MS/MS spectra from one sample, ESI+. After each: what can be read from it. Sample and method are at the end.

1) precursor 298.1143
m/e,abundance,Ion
85.0298,13,
86.0978,8,
87.0454,6,
95.0507,6,
101.0611,8,
136.0773,6,
139.0748,3,
152.0567,100,C5H6N5O+
166.0723,71,C6H8N5O+
173.0143,6,
187.1099,6,
191.0365,8,
201.0457,5,
234.1157,3,
Call: Ion formula C11H16N5O5+; adduct and structure open. Observed at 0.6 min.

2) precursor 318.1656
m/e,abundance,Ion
86.0970,100,C5H12N+
109.0287,11,C6H5O2+
125.0235,12,C6H5O3+
141.0547,23,C7H9O3+
143.1179,57,C7H15N2O+
148.0603,24,C5H10NO4+
157.0495,24,C7H9O4+
157.1335,21,C8H17N2O+
171.1127,10,C8H15N2O2+
173.1284,37,C8H17N2O2+
185.1289,9,C9H17N2O2+
185.1648,35,C10H21N2O+
201.1232,10,C9H17N2O3+
213.1596,15,C11H21N2O2+
Call: Likely formula C13H23N3O6 ([M+H]+, ion C13H24N3O6+). Observed at 0.6 min.

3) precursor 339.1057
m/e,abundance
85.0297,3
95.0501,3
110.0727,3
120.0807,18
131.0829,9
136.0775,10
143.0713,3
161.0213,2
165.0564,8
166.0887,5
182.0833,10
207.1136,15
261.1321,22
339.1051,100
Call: Not annotated. Observed at 0.6 min.

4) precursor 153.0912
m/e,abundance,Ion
81.0704,10,C6H9+ (loss of C3H4O2)
93.0703,11,C7H9+ (loss of C2H4O2)
95.0496,100,C6H7O+ (loss of C3H6O)
95.0859,9,C7H11+ (loss of C2H2O2)
97.0652,16,C6H9O+ (loss of C3H4O)
99.0444,11,C5H7O2+ (loss of C4H6)
107.0494,8,C7H7O+ (loss of C2H6O)
109.0651,18,C7H9O+ (loss of C2H4O)
111.0443,50,C6H7O2+ (loss of C3H6)
111.0807,20,C7H11O+ (loss of C2H2O)
113.9639,20,
125.0598,32,C7H9O2+ (loss of C2H4)
131.9741,8,
153.0908,11,C9H13O2+ (precursor)
Call: Ion formula C9H13O2+; adduct and structure open. Observed at 0.6 min.

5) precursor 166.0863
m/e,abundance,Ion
84.9602,4,
103.0545,3,
120.0809,100,C8H10N+ (loss of CH2O2)
121.0843,10,
131.0492,3,
166.0859,4,C9H12NO2+ (precursor)
Call: Ion formula C9H12NO2+; adduct and structure open. Likely class: Carboxylic acids and derivatives. Observed at 0.7 min.

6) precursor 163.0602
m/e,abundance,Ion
75.0446,13,C3H7O2+ (loss of C3H4O3)
80.9456,5,
81.0704,7,
85.0289,7,C4H5O2+ (loss of C2H6O3)
89.0238,100,C3H5O3+ (loss of C3H6O2)
99.0080,21,C4H3O3+ (loss of C2H8O2)
105.0337,19,
116.9664,13,
117.0548,73,C5H9O3+ (loss of CH2O2)
118.0580,5,
127.0390,68,C6H7O3+ (loss of 2 H2O)
127.0754,13,
128.0423,6,
139.9820,31,
Call: Ion formula C6H11O5+; adduct and structure open. Observed at 0.7 min.

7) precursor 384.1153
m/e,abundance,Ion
136.0617,8,C5H6N5+ protonated adenine
162.0773,9,
188.0566,6,
192.0516,5,
206.0676,5,C8H8N5O2+
234.0619,10,
241.0000,3,
242.9920,4,
252.0726,100,C9H10N5O4+ (*n1cnc2c(NC(CC(=O)O)C(=O)O)ncnc21)
253.0755,13,
261.1306,7,
384.1145,16,C14H18N5O8+ (precursor)
Call: Neutral formula C14H17N5O8 ([M+H]+); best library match S-N6-succinyladenosine, SMILES O=C(O)CC(Nc1ncnc2c1ncn2C1OC(CO)C(O)C1O)C(=O)O. (Purine nucleosides). Observed at 0.7 min.

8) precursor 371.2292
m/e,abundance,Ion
84.0450,7,C4H6NO+
84.0813,38,C5H10N+
86.0969,21,C5H12N+
91.0578,12,
129.0659,16,C5H9N2O2+
129.1024,26,C6H13N2O+
130.0863,43,C6H12NO2+
147.1127,44,C6H15N2O2+
187.1077,19,C8H15N2O3+
197.1284,33,C10H17N2O2+
198.1344,5,
285.0093,8,
355.0779,5,
371.2286,100,C17H31N4O5+ (precursor)
Call: Ion formula C17H31N4O5+; adduct and structure open. Likely class: Polypeptides. Observed at 0.7 min.
Candidates, with the chance of each: 0.21 Pyroglutamylisoleucyllysine, CCC(C)C(NC(=O)C1CCC(=O)N1)C(=O)NC(CCCCN)C(=O)O as [M+H]+ | 0.07 PyroGlu-Leu-Lys, CC(C)CC(NC(=O)C1CCC(=O)N1)C(=O)NC(CCCCN)C(=O)O as [M+H]+ | 0.04 glutamylisoleucyllysine, CCC(C)C(NC(=O)C(N)CCC(=O)O)C(=O)NC(CCCCN)C(=O)O as [M+H-H2O]+ | 0.04 glutamylleucyllysine, CC(C)CC(NC(=O)C(N)CCC(=O)O)C(=O)NC(CCCCN)C(=O)O as [M+H-H2O]+ | 0.64 none of these

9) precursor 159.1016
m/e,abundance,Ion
81.0704,8,C6H9+ (loss of C2H6O3)
95.0860,8,C7H11+ (loss of CH2O2 + H2O)
97.0652,100,C6H9O+ (loss of C2H6O2)
98.0684,8,
113.0599,11,C6H9O2+ (loss of C2H6O)
113.9639,6,
123.0806,7,C8H11O+ (loss of 2 H2O)
128.9508,3,
141.0547,5,
141.0909,44,C8H13O2+ (loss of H2O)
142.0946,5,
Call: Likely formula C8H14O3 ([M+H]+, ion C8H15O3+). Observed at 0.7 min.

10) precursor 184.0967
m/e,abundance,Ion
87.0446,40,C4H7O2+ (loss of C5H7NO)
97.0652,30,C6H9O+ (loss of C3H5NO2)
98.0604,100,C5H8NO+ (loss of C4H6O2)
102.0917,50,C5H12NO+ (loss of C4H2O2)
109.0651,44,C7H9O+ (loss of C2H5NO2)
113.0963,26,C7H13O+ (loss of C2HNO2)
121.0650,38,C8H9O+ (loss of CH5NO2)
125.0598,34,C7H9O2+ (loss of C2H5NO)
125.0962,23,C8H13O+ (loss of CHNO2)
126.0914,30,C7H12NO+ (loss of C2H2O2)
138.0913,46,C8H12NO+ (loss of CH2O2)
139.0754,24,C8H11O2+ (loss of CH3NO)
166.0861,82,C9H12NO2+ (loss of H2O)
184.0966,38,C9H14NO3+ (precursor)
Call: Ion formula C9H14NO3+; adduct and structure open. Observed at 0.8 min.

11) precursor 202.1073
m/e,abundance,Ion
86.0606,79,C4H8NO+
87.0446,18,C4H7O2+
98.0605,18,C5H8NO+
99.0444,100,C5H7O2+
101.0601,18,C5H9O2+
104.0709,25,C4H10NO2+ (loss of C5H6O2)
109.0651,35,C7H9O+ (loss of C2H7NO3)
111.0443,18,C6H7O2+ (loss of C3H9NO2)
127.0755,16,C7H11O2+ (loss of C2H5NO2)
141.0909,21,C8H13O2+ (loss of CH3NO2)
166.0860,18,C9H12NO2+ (loss of 2 H2O)
167.0702,20,C9H11O3+ (loss of H2O + NH3)
184.0966,41,C9H14NO3+ (loss of H2O)
184.1325,16,
Call: Ion formula C9H16NO4+; adduct and structure open. Observed at 0.8 min.

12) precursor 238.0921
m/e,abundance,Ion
89.0602,4,
105.0186,4,
129.0183,13,C5H5O4+
133.0496,11,C5H9O4+
157.0148,4,
157.0495,100,C7H9O4+ (loss of CH7NO3)
158.0528,10,
175.0600,18,C7H11O5+ (loss of CH5NO2)
185.0444,4,
Call: Likely formula C8H12O7 ([M+NH4]+, ion C8H16NO7+). Observed at 0.9 min.

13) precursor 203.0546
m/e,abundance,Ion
81.0704,31,C6H9+
86.0605,45,
87.0445,28,C4H7O2+
109.0650,32,
111.0081,30,C5H3O3+ (loss of C3H8O3)
129.0183,38,C5H5O4+ (loss of C3H6O2)
133.0495,57,C5H9O4+ (loss of C3H2O2)
139.0025,100,
141.0909,79,
157.0132,54,C6H5O5+ (loss of C2H6O)
157.0494,61,C7H9O4+ (loss of CH2O2)
169.0858,61,
184.1330,70,
187.0963,29,
Call: Ion formula C8H11O6+; adduct and structure open. Another ion of the same compound would help confirm this. Observed at 0.9 min.

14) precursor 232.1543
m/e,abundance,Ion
86.0970,81,C5H12N+
87.1003,13,
95.0496,16,C6H7O+
99.0446,30,C5H7O2+
109.0651,17,C7H9O+
139.0754,14,C8H11O2+ (loss of C3H11NO2)
174.1126,12,C8H16NO3+ (loss of C3H6O)
181.0862,17,
196.1331,32,C11H18NO2+ (loss of 2 H2O)
197.0807,14,
199.0962,26,
214.1437,61,C11H20NO3+ (loss of H2O)
215.0900,14,
232.1540,100,C11H22NO4+ (precursor)
Call: Ion formula C11H22NO4+; adduct and structure open. Observed at 0.9 min.

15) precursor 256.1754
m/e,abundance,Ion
89.0602,100,C4H9O2+ (*CCOCCO)
90.0635,5,
123.1170,9,C9H15+
133.0860,66,
134.0893,6,
151.0965,6,C6H15O4+ (*OCCOCCOCCO)
177.1121,10,C8H17O4+ (*CCOCCOCCOCCO)
195.1227,4,
239.1487,75,C10H23O6+ (loss of NH3)
240.1521,11,
Call: [M+NH4]+ of C10H22O6: pentaethylene glycol, OCCOCCOCCOCCOCCO. Likely class: Organooxygen compounds. Observed at 0.9 min.
Candidates for C10H22O6 [M+NH4]+, with the chance of each: 0.91 pentaethylene glycol, OCCOCCOCCOCCOCCO | 0.09 none of these

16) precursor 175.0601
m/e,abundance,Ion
83.0134,6,C4H3O2+ (loss of C3H8O3)
87.0082,11,C3H3O3+ (loss of C4H8O2)
101.0238,10,C4H5O3+ (loss of C3H6O2)
105.0186,39,C3H5O4+ (loss of C4H6O)
111.0080,10,C5H3O3+ (loss of C2H8O2)
115.0393,15,C5H7O3+ (loss of C2H4O2)
116.0709,8,
129.0184,78,C5H5O4+ (loss of C2H6O)
130.0217,5,
133.0496,100,C5H9O4+ (loss of C2H2O)
134.0529,7,
139.0026,13,
157.0496,59,C7H9O4+ (loss of H2O)
158.0526,6,
Call: Ion formula C7H11O5+; adduct and structure open. Observed at 0.9 min.

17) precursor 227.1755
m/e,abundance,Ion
84.0450,34,C4H6NO+
86.0970,18,C5H12N+
96.0813,19,C6H10N+
114.0916,12,C6H12NO+
116.0709,34,C5H10NO2+
118.0865,37,C5H12NO2+
146.1177,10,C7H16NO2+ (loss of C5H7N)
151.0754,11,
153.0546,5,
167.0702,56,
169.0860,14,
183.1131,63,C9H15N2O2+ (loss of C3H8)
209.1651,20,C12H21N2O+ (loss of H2O)
227.1753,100,C12H23N2O2+ (precursor)
Call: Ion formula C12H23N2O2+; adduct and structure open. Observed at 0.9 min.

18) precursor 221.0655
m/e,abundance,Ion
105.0186,11,C3H5O4+
111.0080,11,C5H3O3+
115.0392,4,C5H7O3+
129.0184,61,C5H5O4+ (loss of C3H8O3)
130.0216,4,
133.0496,28,C5H9O4+ (loss of C3H4O3)
139.0026,61,
140.0059,5,
147.0287,4,C5H7O5+ (loss of C3H6O2)
157.0132,57,C6H5O5+ (loss of C2H8O2)
157.0495,100,C7H9O4+ (loss of CH2O2 + H2O)
158.0164,5,
158.0528,10,
185.0444,22,C8H9O5+ (loss of 2 H2O)
Call: Likely formula C8H12O7 ([M+H]+, ion C8H13O7+). Likely class: Carboxylic acids and derivatives. Observed at 1.0 min.
Candidates for C8H12O7 [M+H]+, with the chance of each: 0.06 2-(2-ethoxy-2-oxoethyl)-2-hydroxybutanedioic acid, CCOC(=O)CC(O)(CC(=O)O)C(=O)O | 0.05 CCOC(=O)C1OC(=O)C(O)C(O)C1O | 0.04 3-ethoxycarbonyl-2,3-dihydroxy-4-oxopentanoic acid, CCOC(=O)C(O)(C(C)=O)C(O)C(=O)O | 0.04 3-ethoxycarbonyl-3-hydroxypentanedioic acid, CCOC(=O)C(O)(CC(=O)O)CC(=O)O | 0.81 none of these

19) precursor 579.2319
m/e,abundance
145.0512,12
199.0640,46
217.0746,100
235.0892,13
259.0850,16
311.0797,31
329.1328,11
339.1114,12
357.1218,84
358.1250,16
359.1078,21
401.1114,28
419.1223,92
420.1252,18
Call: No annotation. Observed at 1.0 min.

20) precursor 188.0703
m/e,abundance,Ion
81.0712,10,
85.0654,11,
109.0652,8,
111.0444,8,C6H7O2+ (loss of C5H3N)
118.0466,15,
118.0653,21,C8H8N+ (loss of C3H2O2)
125.0598,10,
125.0964,7,
144.0808,20,C10H10N+ (loss of CO2)
146.0600,100,C9H8NO+ (loss of C2H2O)
147.0636,11,
151.0516,19,
171.0649,8,
188.0706,34,C11H10NO2+ (precursor)
Call: Ion formula C11H10NO2+; adduct and structure open. Observed at 1.0 min.

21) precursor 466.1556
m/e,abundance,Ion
85.0289,29,C4H5O2+
87.0446,48,C4H7O2+
97.0289,70,C5H5O2+
106.0513,6,
114.0930,26,
115.0392,100,C5H7O3+
116.0435,6,
133.0496,98,C5H9O4+
137.0235,24,C7H5O3+
145.0507,5,C6H9O4+
150.0762,31,C5H12NO4+
155.0338,94,C7H7O4+
188.0738,19,
447.3557,6,
Call: Ion formula C18H28NO13+; adduct and structure open. Observed at 1.1 min.

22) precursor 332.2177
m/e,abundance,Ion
86.0969,100,C5H12N+
114.0915,33,C6H12NO+
132.1037,10,
137.0596,10,C8H9O2+
149.0616,16,
155.0837,5,
167.0702,12,C9H11O3+
173.0947,7,
187.1076,27,C8H15N2O3+
199.1804,47,C11H23N2O+
200.1869,6,
201.0903,5,
227.1752,16,C12H23N2O2+
306.1224,5,
Call: Likely formula C15H29N3O5 ([M+H]+, ion C15H30N3O5+). Observed at 1.1 min.

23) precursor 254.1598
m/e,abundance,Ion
85.0289,100,C4H5O2+
86.0322,5,
87.0445,4,C4H7O2+
89.0602,4,
91.0394,9,C3H7O3+
97.0288,22,C5H5O2+
99.0444,5,C5H7O2+
109.0287,8,C6H5O2+
127.0390,38,C6H7O3+
145.0494,69,
146.0527,6,
163.0600,13,
180.0866,4,
182.0333,4,
Call: Likely formula C10H20O6 ([M+NH4]+, ion C10H24NO6+). Observed at 1.2 min.
Candidates for C10H20O6 [M+NH4]+, with the chance of each: 0.29 Butyl-a-glucopyranoside, CCCCOC1OC(CO)C(O)C(O)C1O | 0.09 2-butan-2-yloxy-6-(hydroxymethyl)oxane-3,4,5-triol, CCC(C)OC1OC(CO)C(O)C(O)C1O | 0.07 2-(hydroxymethyl)-6-(2-methylpropoxy)oxane-3,4,5-triol, CC(C)COC1OC(CO)C(O)C(O)C1O | 0.03 n-butyl-beta-d-fructopyranoside, CCCCOC1(CO)OCC(O)C(O)C1O | 0.52 none of these

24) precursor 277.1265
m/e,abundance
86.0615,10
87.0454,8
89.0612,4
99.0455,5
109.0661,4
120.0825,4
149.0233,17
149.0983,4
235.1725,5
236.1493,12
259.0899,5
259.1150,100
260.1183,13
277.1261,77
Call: Not annotated. Observed at 1.3 min.

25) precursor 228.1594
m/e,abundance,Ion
86.0969,24,C5H12N+
95.0497,11,C6H7O+
95.0861,10,C7H11+
100.1125,81,C6H14N+
101.1170,12,
109.0651,17,C7H9O+
114.0930,17,
116.0709,38,C5H10NO2+
123.0806,100,C8H11O+
151.0754,18,C9H11O2+ (loss of C3H11NO)
165.0910,68,C10H13O2+ (loss of C2H9NO)
167.1068,12,C10H15O2+ (loss of C2H7NO)
209.1655,17,
212.1289,12,C11H18NO3+ (loss of CH4)
Call: Ion formula C12H22NO3+; adduct and structure open. Observed at 1.4 min.

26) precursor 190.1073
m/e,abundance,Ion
81.0705,16,C6H9+
105.9632,6,
109.0651,20,C7H9O+ (loss of CH7NO3)
111.0443,10,C6H7O2+ (loss of C2H9NO2)
116.9677,6,
127.0754,18,C7H11O2+ (loss of CH5NO2)
137.0597,87,C8H9O2+ (loss of 2 H2O + NH3)
138.0633,9,
139.9822,11,
155.0701,37,C8H11O3+ (loss of H2O + NH3)
160.0529,6,
167.9793,18,
173.0808,100,C8H13O4+ (loss of NH3)
174.0868,10,
Call: Likely formula C8H12O4 ([M+NH4]+, ion C8H16NO4+). Observed at 1.4 min.

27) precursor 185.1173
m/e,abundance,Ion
79.0548,14,C6H7+
81.0704,21,C6H9+
85.0653,63,C5H9O+
93.0703,11,C7H9+ (loss of C3H8O3)
95.0859,15,C7H11+ (loss of C3H6O3)
107.0858,88,C8H11+ (loss of C2H6O3)
109.0650,58,C7H9O+ (loss of C3H8O2)
111.0806,11,C7H11O+ (loss of C3H6O2)
121.1012,17,
123.0805,19,C8H11O+ (loss of C2H6O2)
125.0961,100,C8H13O+ (loss of C2H4O2)
131.0856,18,
149.0959,26,C10H13O+ (loss of 2 H2O)
167.1065,50,C10H15O2+ (loss of H2O)
Call: Level 3: related to the [M+H]+ ion of 6-[(2Z)-pent-2-en-1-yl]oxan-2-one, CCC=CCC1CCCC(=O)O1, with +O (+15.9949 Da). So [M+H]+ of C10H16O3. The link is tentative. Observed at 1.4 min.

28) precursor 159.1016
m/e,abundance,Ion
81.0704,44,C6H9+ (loss of C2H6O3)
84.0449,6,
85.0289,16,C4H5O2+ (loss of C4H10O)
95.0860,39,C7H11+ (loss of CH2O2 + H2O)
97.0652,58,C6H9O+ (loss of C2H6O2)
99.0808,7,C6H11O+ (loss of C2H4O2)
113.9639,16,
123.0806,49,C8H11O+ (loss of 2 H2O)
128.9508,13,
131.9743,6,
135.9453,7,
141.0909,100,C8H13O2+ (loss of H2O)
142.0943,11,
146.9612,8,
Call: Likely formula C8H14O3 ([M+H]+, ion C8H15O3+). Observed at 1.4 min.

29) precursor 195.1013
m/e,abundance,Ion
89.0602,56,
95.0496,26,C6H7O+
99.0445,39,C5H7O2+ (loss of C6H8O)
107.0859,44,C8H11+ (loss of C3H4O3)
109.0652,35,C7H9O+ (loss of C4H6O2)
131.0856,22,C10H11+ (loss of CH2O2 + H2O)
135.0806,38,C9H11O+ (loss of C2H4O2)
137.0597,31,C8H9O2+ (loss of C3H6O)
149.0961,47,C10H13O+ (loss of CH2O2)
151.0754,30,C9H11O2+ (loss of C2H4O)
153.0909,20,C9H13O2+ (loss of C2H2O)
177.0910,37,C11H13O2+ (loss of H2O)
179.0694,25,
195.1012,100,C11H15O3+ (precursor)
Call: The ion is best explained as C11H15O3+. Observed at 1.5 min.

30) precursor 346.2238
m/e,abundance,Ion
81.0713,5,
84.0822,5,
86.0971,7,C5H12N+
102.0917,64,C5H12NO+
103.0955,4,
106.0878,6,
123.1170,22,C9H15+
145.0494,22,C6H9O4+
146.1176,37,C7H16NO2+
206.1050,4,
246.1329,9,C11H20NO5+
287.0627,4,
287.1139,5,
346.2222,100,C17H32NO6+ (precursor)
Call: Likely formula C17H31NO6 ([M+H]+, ion C17H32NO6+). Observed at 1.5 min.
Candidates for C17H31NO6 [M+H]+, with the chance of each: 0.15 CC1(C)CC(O)CC(C)(C)N1CCOCCOC(=O)CCC(=O)O (in silico) | 0.85 none of these

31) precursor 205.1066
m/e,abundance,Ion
79.0548,6,C6H7+
81.0705,15,C6H9+
95.0860,22,C7H11+
105.0702,11,C8H9+
107.0859,5,C8H11+ (loss of CH6O5)
109.0653,5,C7H9O+ (loss of C2H8O4)
123.0806,100,C8H11O+ (loss of CH6O4)
124.0840,11,
141.0910,14,C8H13O2+ (loss of CH2O2 + H2O)
149.0961,21,
151.0753,56,C9H11O2+ (loss of 3 H2O)
152.0808,6,
169.0859,32,C9H13O3+ (loss of 2 H2O)
187.0965,29,C9H15O4+ (loss of H2O)
Call: Likely formula C9H16O5 ([M+H]+, ion C9H17O5+). Observed at 1.6 min.

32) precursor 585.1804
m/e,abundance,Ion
84.0822,5,
97.0298,5,
123.0442,37,C7H7O2+
139.0390,100,C7H7O3+
140.0424,8,
147.0441,12,C9H7O2+
151.0408,4,
163.0409,5,
165.0570,19,
207.0687,5,
245.1171,5,C15H17O3+
271.0816,8,C12H15O7+
291.0859,52,C15H15O6+
292.0898,10,
Call: Likely formula C26H32O15 ([M+H]+, ion C26H33O15+). Likely class: Flavonoids. Observed at 1.6 min.

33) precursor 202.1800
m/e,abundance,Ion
81.0705,23,C6H9+
85.0653,12,C5H9O+
95.0860,9,C7H11+
99.0444,15,C5H7O2+
100.0489,5,
102.0917,19,
123.1170,59,C9H15+ (loss of C2H9NO2)
124.1218,7,
146.1175,15,
155.1066,5,
170.0575,5,
183.1019,6,
184.1051,6,
202.1801,100,C11H24NO2+ (precursor)
Call: Ion formula C11H24NO2+; adduct and structure open. Observed at 1.6 min.

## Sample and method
Source given for the study: environmental samples
Mass spectrometer: Q-Exactive
Preparation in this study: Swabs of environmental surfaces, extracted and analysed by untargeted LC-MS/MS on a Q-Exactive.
Setting: human habitat
Material: environmental swab
Study: MS Human Habitat Group 2
Keywords: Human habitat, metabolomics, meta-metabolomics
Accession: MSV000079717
